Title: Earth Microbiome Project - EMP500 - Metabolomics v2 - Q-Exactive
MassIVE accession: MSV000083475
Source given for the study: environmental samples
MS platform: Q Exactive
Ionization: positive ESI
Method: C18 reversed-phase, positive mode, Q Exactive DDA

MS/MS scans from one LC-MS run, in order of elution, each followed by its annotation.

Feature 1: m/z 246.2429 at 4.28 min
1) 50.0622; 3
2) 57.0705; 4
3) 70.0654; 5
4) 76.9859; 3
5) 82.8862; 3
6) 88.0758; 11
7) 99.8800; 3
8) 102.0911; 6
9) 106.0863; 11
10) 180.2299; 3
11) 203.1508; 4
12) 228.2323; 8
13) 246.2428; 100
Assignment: The ion is C14H32NO2+. (p = 1.00).
Peak formulas, by exact mass: 246.2428: precursor; 228.2323: C14H30NO+ loss of H2O; 57.0705: C4H9+

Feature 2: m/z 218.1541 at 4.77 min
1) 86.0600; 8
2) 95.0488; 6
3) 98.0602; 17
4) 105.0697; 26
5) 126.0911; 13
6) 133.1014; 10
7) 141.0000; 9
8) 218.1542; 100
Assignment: Likely formula C14H19NO ([M+H]+, ion C14H20NO+). Class: Benzene and substituted derivatives. (p = 0.96).
Peak formulas, by exact mass: 218.1542: precursor; 133.1014: C10H13+ loss of C4H7NO; 126.0911: C7H12NO+ loss of C7H8; 105.0697: C8H9+; 98.0602: C5H8NO+; 95.0488: C6H7O+; 86.0600: C4H8NO+
Ranked candidates for C14H19NO [M+H]+: 1-[3-(4-methylphenyl)propyl]pyrrolidin-2-one, Cc1ccc(CCCN2CCCC2=O)cc1 (35%); Cc1cccc(CCCN2CCCC2=O)c1 (in silico) (3%); none of these (62%)

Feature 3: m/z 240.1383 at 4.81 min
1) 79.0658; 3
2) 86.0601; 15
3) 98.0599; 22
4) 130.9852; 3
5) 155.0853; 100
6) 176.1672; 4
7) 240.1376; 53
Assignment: Likely formula C16H17NO ([M+H]+, ion C16H18NO+). Class: Naphthalenes. (p = 0.75).
Peak formulas, by exact mass: 240.1376: precursor; 155.0853: C12H11+ loss of C4H7NO; 98.0599: C5H8NO+; 86.0601: C4H8NO+
Ranked candidates for C16H17NO [M+H]+: 1-(2-naphthalen-1-ylethyl)pyrrolidin-2-one, O=C1CCCN1CCc1cccc2ccccc12 (20%); 1-(2-naphthalen-2-ylethyl)pyrrolidin-2-one, O=C1CCCN1CCc1ccc2ccccc2c1 (17%); none of these (63%)

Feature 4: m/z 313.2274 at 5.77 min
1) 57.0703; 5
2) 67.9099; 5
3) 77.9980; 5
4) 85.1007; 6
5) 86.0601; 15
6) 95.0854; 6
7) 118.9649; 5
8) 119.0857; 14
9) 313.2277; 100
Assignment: Best ion formula, uncertain: C20H29N2O+. (p = 0.71).
Peak formulas, by exact mass: 313.2277: precursor; 119.0857: C9H11+; 95.0854: C7H11+; 86.0601: C4H8NO+; 85.1007: C6H13+; 77.9980: C4NO+; 57.0703: C4H9+
